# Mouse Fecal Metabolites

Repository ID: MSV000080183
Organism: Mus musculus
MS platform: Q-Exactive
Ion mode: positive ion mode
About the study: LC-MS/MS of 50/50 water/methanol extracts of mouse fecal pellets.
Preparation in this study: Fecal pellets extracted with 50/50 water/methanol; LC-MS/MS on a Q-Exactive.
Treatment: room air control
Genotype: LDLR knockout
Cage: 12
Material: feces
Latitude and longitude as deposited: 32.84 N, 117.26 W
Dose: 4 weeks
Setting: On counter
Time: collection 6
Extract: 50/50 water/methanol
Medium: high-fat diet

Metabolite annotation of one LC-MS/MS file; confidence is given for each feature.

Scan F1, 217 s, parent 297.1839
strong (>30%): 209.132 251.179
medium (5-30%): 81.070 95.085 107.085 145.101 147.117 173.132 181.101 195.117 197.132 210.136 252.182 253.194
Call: Not annotated.

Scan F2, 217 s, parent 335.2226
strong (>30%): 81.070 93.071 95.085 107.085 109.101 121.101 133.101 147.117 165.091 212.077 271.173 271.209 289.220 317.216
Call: C20H31O4+; most likely C20H30O4 as [M+H]+. No structure assigned.
Candidates for C20H30O4 [M+H]+, with the chance of each: Agathic acid, C=C1CCC2C(C)(C(=O)O)CCCC2(C)C1CCC(C)=CC(=O)O (17%); C=CC1(C)CC(O)C2(CCC3C(C)(C(=O)O)CCCC3(C)C2=O)C1 (11%); CC1(C(=O)O)CCCC2(C)C3CCC4CC3(CCC12)CC4C(=O)O (7%); not listed (65%)

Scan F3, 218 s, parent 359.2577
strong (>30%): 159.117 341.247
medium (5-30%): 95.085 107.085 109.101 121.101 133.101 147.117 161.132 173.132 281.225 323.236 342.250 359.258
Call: The ion is C23H35O3+. Likely class: Steroids and steroid derivatives.

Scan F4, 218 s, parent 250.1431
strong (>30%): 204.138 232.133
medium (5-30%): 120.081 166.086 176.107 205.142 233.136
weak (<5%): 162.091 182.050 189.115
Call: The ion is C14H20NO3+.

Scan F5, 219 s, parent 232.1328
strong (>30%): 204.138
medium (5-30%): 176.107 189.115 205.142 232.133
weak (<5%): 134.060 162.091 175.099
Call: The ion is C14H18NO2+.

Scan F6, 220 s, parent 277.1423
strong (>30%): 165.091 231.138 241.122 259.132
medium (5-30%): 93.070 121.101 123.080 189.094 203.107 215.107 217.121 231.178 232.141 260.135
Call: Fragment formulas: 259.132 C16H19O3+, 231.138 C15H19O2+. The ion is C16H21O4+.
Candidates, with the chance of each: CC1=C(C)C(=O)C(CCC2(C)CCC(=O)O2)=C(C)C1=O as [M+H]+ (11%); CC(=CCC1=C(C)C(=O)C(C)=C(C)C1=O)CCC(=O)O as [M+H]+ (7%); Tocopheronic acid, CC1=C(C)C(=O)C(CCC(C)(O)CCC(=O)O)=C(C)C1=O as [M+H-H2O]+ (6%); not listed (76%)

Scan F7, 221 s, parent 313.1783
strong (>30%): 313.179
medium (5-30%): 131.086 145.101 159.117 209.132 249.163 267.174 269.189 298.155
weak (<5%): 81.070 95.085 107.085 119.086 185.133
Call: The ion is C20H25O3+.

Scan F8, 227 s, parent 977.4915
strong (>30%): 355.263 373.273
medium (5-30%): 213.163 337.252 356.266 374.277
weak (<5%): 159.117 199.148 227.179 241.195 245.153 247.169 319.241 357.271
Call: Fragment formulas: 373.273 C24H37O3+, 355.263 C24H35O2+, 337.252 C24H33O+, 213.163 C16H21+. The ion is C48H81O16S2+. Likely class: Steroids and steroid derivatives.
Candidates for C24H40O8S [2M+H]+, with the chance of each: Cholic acid 3-sulfate, CC(CCC(=O)O)C1CCC2C3C(O)CC4CC(OS(=O)(=O)O)CCC4(C)C3CC(O)C12C (13%); not listed (87%)

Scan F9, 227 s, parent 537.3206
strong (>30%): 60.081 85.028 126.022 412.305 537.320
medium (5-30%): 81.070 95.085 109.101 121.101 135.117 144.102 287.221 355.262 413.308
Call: Peaks explained: 412.305 C23H42NO5+, 126.022 C2H8NO3S+, 85.028 C4H5O2+, 60.081 C3H10N+. C25H49N2O8S+; most likely C25H48N2O8S as [M+H]+. No structure assigned. Likely class: Fatty Acyls.
Candidates for C25H48N2O8S [M+H]+, with the chance of each: C[N+](C)(C)CC(CC(=O)[O-])OC(=O)CCCCCCCCCCCCCCC(=O)NCCS(=O)(=O)O (in silico) (21%); not listed (79%)

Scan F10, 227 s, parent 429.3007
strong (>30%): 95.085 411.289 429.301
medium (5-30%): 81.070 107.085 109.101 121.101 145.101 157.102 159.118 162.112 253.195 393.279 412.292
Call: Peaks explained: 411.289 C27H39O3+, 95.085 C7H11+. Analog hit: 9-acetyl-17-hydroxy-10,14-dimethyl-20-oxahexacyclo[11.9.0.0<2,10>.0<4,9>.0<14, 19>.0<19,21>]docosane | CC(=O)C12CCCCC1CC1C3CC4OC45CC(O)CCC5(C)C3CCC12C | [M+H]+ | delta +42.0106 | +C2H2O. Likely C27H40O4, observed as [M+H]+. The formula is firmer than the structure.

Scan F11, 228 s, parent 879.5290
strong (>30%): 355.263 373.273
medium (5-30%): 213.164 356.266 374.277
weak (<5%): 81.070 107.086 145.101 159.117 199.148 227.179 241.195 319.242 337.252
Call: No annotation.

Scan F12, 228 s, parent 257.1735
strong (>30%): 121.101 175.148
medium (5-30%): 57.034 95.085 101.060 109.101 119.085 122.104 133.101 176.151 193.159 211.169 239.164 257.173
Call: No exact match. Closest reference: Dodecanedioic acid, O=C(O)CCCCCCCCCCC(=O)O ([M+H]+ 231.1591), shifted by +26.0157 (+C2H2). Formula C14H24O4, [M+H]+. The link is tentative.

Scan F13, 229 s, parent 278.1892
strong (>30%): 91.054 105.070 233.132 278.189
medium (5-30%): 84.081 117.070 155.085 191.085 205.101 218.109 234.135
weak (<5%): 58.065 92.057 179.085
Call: [M+H]+, C20H23N, CN(C)CCC=C1c2ccccc2CCc2ccccc21, Amitriptyline [level 2] A positional isomer or stereoisomer could give the same spectrum. (Dibenzocycloheptenes)

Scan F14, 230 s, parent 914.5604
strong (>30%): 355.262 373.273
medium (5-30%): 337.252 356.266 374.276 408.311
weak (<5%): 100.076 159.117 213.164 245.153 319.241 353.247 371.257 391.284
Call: Unassigned.

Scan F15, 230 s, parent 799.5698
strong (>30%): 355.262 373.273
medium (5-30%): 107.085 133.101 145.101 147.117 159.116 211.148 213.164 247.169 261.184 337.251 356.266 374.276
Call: The ion is C48H79O9+. This ion alone may not settle the call.

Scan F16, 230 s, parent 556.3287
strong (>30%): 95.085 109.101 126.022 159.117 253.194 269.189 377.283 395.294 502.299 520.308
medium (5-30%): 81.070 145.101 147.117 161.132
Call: Main product ions: 502.299 C29H44NO4S+, 377.283 C27H37O+, 253.194 C19H25+, 126.022 C2H8NO3S+. C29H50NO7S+; most likely C29H49NO7S as [M+H]+. No structure assigned. Likely class: Steroids and steroid derivatives.

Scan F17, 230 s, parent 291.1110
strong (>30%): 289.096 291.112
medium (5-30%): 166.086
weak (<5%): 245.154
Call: Unassigned.

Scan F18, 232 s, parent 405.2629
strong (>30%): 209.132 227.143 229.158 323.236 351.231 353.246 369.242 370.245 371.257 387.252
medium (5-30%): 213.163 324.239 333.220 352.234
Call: The ion is C24H37O5+. Likely class: Steroids and steroid derivatives.

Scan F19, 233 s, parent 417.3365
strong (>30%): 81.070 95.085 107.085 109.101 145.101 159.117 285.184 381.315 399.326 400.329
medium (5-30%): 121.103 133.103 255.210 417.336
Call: The ion is C27H45O3+. Likely class: Steroids and steroid derivatives.

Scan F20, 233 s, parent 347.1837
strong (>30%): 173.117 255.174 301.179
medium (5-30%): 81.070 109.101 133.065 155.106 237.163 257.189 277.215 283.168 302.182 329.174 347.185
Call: C20H27O5+; most likely C20H26O5 as [M+H]+. No structure assigned.

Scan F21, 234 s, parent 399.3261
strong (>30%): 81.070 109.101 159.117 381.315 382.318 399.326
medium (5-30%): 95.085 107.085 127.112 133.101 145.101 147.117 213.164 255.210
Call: The ion is C27H43O2+. Likely class: Steroids and steroid derivatives.

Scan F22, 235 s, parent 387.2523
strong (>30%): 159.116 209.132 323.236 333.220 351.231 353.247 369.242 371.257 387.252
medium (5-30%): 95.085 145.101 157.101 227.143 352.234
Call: Main product ions: 369.242 C24H33O3+, 351.231 C24H31O2+, 323.236 C23H31O+, 209.132 C16H17+. The ion is C24H35O4+. Likely class: Steroids and steroid derivatives. Co-elutes with F18, which gives this ion as a fragment: possibly formed in the source.

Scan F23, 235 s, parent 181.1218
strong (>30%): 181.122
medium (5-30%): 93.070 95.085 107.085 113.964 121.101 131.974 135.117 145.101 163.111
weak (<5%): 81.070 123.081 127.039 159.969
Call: Fragments: 163.111 C11H15O+, 135.117 C10H15+, 121.101 C9H13+. The ion is C11H17O2+. Likely class: Benzofurans.

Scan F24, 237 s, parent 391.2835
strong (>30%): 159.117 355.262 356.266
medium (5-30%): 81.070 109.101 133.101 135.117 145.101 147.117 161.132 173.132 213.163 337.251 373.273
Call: Fragments: 373.273 C24H37O3+, 355.262 C24H35O2+, 161.132 C12H17+, 159.117 C12H15+. C24H39O4+; most likely C24H38O4 as [M+H]+. No structure assigned. Likely class: Steroids and steroid derivatives.
Candidates for C24H38O4 [M+H]+, with the chance of each: 3beta,6beta-Dihydroxychol-4-en-24-oic Acid, CC(CCC(=O)O)C1CCC2C3CC(O)C4=CC(O)CCC4(C)C3CCC12C (6%); 3beta,7beta-Dihydroxychol-5-en-24-oic Acid, CC(CCC(=O)O)C1CCC2C3C(O)C=C4CC(O)CCC4(C)C3CCC12C (6%); not listed (88%)

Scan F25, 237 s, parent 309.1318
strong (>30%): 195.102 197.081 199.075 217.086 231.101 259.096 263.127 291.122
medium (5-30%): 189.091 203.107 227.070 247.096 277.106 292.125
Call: C16H21O6+; most likely C16H20O6 as [M+H]+. No structure assigned. Likely class: Prenol lipids.
Candidates for C16H20O6 [M+H]+, with the chance of each: COC1=C(OC)C(=O)C(CCC2(C)CCC(=O)O2)=C(C)C1=O (30%); COC1=C(OC)C(=O)C(CC=C(C)CCC(=O)O)=C(C)C1=O (17%); COCC12C(=O)C(OC)=CC(=O)C1CC=C(C)C2CC(=O)O (9%); C=CCC1=C(C(C)(C)CC(=O)O)C(=O)C(OC)=C(OC)C1=O (4%); not listed (40%)

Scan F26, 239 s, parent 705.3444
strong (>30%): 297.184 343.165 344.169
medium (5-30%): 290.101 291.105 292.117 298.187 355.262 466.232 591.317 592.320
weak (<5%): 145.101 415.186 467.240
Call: Unassigned.

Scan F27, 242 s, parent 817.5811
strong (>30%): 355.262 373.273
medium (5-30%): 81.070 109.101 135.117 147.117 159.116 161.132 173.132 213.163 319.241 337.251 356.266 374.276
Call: The ion is C48H81O10+. Likely class: Steroids and steroid derivatives.
Candidates for C24H40O5 [2M+H]+, with the chance of each: Muricholic acid, CC(CCC(=O)O)C1CCC2C3C(O)C(O)C4CC(O)CCC4(C)C3CCC12C (30%); not listed (70%)

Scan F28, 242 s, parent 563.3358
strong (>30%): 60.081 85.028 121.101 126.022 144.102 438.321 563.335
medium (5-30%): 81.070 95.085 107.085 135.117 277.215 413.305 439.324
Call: C27H51N2O8S+; most likely C27H50N2O8S as [M+H]+. No structure assigned.
Candidates for C27H50N2O8S [M+H]+, with the chance of each: C[N+](C)(C)CC(CC(=O)[O-])OC(=O)CCCCCCCC=CCCCCCCCC(=O)NCCS(=O)(=O)O (in silico) (19%); not listed (81%)

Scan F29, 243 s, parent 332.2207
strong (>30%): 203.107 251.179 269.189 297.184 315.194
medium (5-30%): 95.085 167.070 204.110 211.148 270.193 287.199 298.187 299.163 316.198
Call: Fragments: 315.194 C20H27O3+, 297.184 C20H25O2+, 269.189 C19H25O+. C20H30NO3+; most likely C20H26O3 as [M+NH4]+. No structure assigned.

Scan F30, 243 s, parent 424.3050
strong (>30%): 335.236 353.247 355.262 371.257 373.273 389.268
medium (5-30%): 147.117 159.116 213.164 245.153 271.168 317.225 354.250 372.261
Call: Fragment formulas: 371.257 C24H35O3+, 353.247 C24H33O2+. C24H42NO5+; most likely C24H38O5 as [M+NH4]+. No structure assigned. Likely class: Steroids and steroid derivatives.
Candidates for C24H38O5 [M+NH4]+, with the chance of each: 3-alpha-7-beta-12-keto, CC(CCC(=O)O)C1CCC2C3C(O)CC4CC(O)CCC4(C)C3CC(=O)C12C (23%); 7-Ketodeoxycholic acid, CC(CCC(=O)O)C1CCC2C3C(=O)CC4CC(O)CCC4(C)C3CC(O)C12C (7%); 3-Dehydrocholic acid, CC(CCC(=O)O)C1CCC2C3C(O)CC4CC(=O)CCC4(C)C3CC(O)C12C (4%); not listed (66%)

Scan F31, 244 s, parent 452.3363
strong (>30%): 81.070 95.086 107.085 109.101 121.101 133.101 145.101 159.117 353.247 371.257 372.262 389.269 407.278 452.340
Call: The ion is C26H46NO5+.

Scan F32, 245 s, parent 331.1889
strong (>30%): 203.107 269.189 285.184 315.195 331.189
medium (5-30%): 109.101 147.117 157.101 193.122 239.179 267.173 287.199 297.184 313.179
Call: Assigned ions: 285.184 C19H25O2+, 269.189 C19H25O+, 267.173 C19H23O+, 203.107 C13H15O2+, 157.101 C12H13+, 109.101 C8H13+. C20H27O4+; most likely C20H26O4 as [M+H]+. No structure assigned.
Candidates for C20H26O4 [M+H]+, with the chance of each: CC(C(=O)O)c1ccc2c(c1)CCC1C(C)(C(=O)O)CCCC21C (11%); 15-Hydroxy-7-oxodehydroabietic acid, CC(C)(O)c1ccc2c(c1)C(=O)CC1C(C)(C(=O)O)CCCC21C (6%); not listed (83%)

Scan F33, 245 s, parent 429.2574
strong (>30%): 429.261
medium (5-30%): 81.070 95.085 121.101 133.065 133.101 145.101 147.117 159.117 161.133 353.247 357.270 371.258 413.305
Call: C24H38NaO5+; most likely C24H38O5 as [M+Na]+. No structure assigned. Likely class: Steroids and steroid derivatives.
Candidates for C24H38O5 [M+Na]+, with the chance of each: 3alpha,6beta,7beta-Trihydroxy-5beta-chol-22-en-24-oic Acid, CC(C=CC(=O)O)C1CCC2C3C(O)C(O)C4CC(O)CCC4(C)C3CCC12C (9%); 7-Ketodeoxycholic acid, CC(CCC(=O)O)C1CCC2C3C(=O)CC4CC(O)CCC4(C)C3CC(O)C12C (9%); not listed (82%)
